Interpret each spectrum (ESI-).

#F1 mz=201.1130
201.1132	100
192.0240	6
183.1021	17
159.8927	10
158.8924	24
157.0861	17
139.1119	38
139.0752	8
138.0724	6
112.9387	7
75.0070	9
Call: Ion formula C10H17O4-; adduct and structure open. It comes off at 12.2 min. CE 25.
Annotated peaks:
  201.1132 C10H17O4- precursor
  183.1021 C10H15O3- (H2O lost)
  157.0861 C8H13O3- (C2H4O lost)
  139.1119 C9H15O- (CH2O3 lost)

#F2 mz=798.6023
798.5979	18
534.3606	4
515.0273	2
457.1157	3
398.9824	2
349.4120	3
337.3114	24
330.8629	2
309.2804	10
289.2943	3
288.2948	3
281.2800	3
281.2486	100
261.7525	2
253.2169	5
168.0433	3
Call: C45H85NO8P-; most likely C45H86NO8P as [M-H]-. No structure assigned. Likely class: Glycerophospholipids. It comes off at 12.0 min. CE 25.
Annotated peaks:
  798.5979 C45H85NO8P- precursor
  337.3114 C22H41O2-
  309.2804 C20H37O2-
  281.2486 C18H33O2-
  253.2169 C16H29O2-

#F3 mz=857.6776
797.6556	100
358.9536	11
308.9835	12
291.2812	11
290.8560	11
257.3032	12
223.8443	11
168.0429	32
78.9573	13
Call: Fragments are those of a sphingomyelin. Mass fits SM 42:2;O2, C47H93N2O6P, as [M+HCOO]-. It comes off at 12.2 min. CE 25.
Annotated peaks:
  797.6556 C46H90N2O6P- (C2H4O2 lost)
  168.0429 C4H11NO4P-

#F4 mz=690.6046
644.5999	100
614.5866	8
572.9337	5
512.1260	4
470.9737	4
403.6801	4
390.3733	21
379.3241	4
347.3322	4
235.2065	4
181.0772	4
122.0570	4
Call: Ion formula C43H80NO5-; adduct and structure open. It comes off at 12.1 min. CE 25.
Annotated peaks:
  644.5999 C42H78NO3- (CH2O2 lost)
  614.5866 C41H76NO2- (C2H4O3 lost)
  390.3733 C26H48NO-
  347.3322 C24H43O-

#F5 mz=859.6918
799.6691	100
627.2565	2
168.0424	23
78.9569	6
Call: Fragments are those of a sphingomyelin. Mass fits SM 42:1;O2, C47H95N2O6P, as [M+HCOO]-. It comes off at 12.0 min. CE 25.
Annotated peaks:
  799.6691 C46H92N2O6P- (C2H4O2 lost)
  168.0424 C4H11NO4P-

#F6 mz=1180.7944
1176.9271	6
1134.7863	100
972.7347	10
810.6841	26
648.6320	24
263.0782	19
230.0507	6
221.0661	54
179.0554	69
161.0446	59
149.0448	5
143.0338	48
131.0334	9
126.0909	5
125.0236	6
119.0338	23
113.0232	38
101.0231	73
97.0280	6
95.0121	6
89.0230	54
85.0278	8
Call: Ion formula C61H114NO20-; adduct and structure open. Likely class: Sphingolipids. It comes off at 12.4 min. CE 25.
Annotated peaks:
  1134.7863 C60H112NO18- (CH2O2 lost)
  972.7347 C54H102NO13-
  810.6841 C48H92NO8-
  230.0507 C5H12NO9-
  221.0661 C8H13O7-
  179.0554 C6H11O6-
  161.0446 C6H9O5-
  149.0448 C5H9O5-
  125.0236 C6H5O3-

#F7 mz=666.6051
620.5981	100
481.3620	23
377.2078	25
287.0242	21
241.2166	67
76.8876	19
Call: Ion formula C41H80NO5-; adduct and structure open. It comes off at 12.3 min. CE 25.
Annotated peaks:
  620.5981 C40H78NO3- (CH2O2 lost)
  241.2166 C15H29O2-

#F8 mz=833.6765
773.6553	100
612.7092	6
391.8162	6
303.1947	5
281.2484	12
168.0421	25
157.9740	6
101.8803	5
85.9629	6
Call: [M+HCOO]- of SM 40:0;O2, C45H93N2O6P (rule-based lipid annotation). It comes off at 12.1 min. CE 25.
Annotated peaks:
  773.6553 C44H90N2O6P- (C2H4O2 lost)
  281.2484 C18H33O2-
  168.0421 C4H11NO4P-

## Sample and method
Source: Homo sapiens
Acquired on: Thermo Q Exactive Orbitrap
Sample: a blank or control run
This injection: strain: RCC4; extract: methanol-chloroform lipid extraction; method: negative ion mode; medium: DMEM with 10% fetal bovine serum; genotype: control shRNA (shNC); material: renal cancer cells
Data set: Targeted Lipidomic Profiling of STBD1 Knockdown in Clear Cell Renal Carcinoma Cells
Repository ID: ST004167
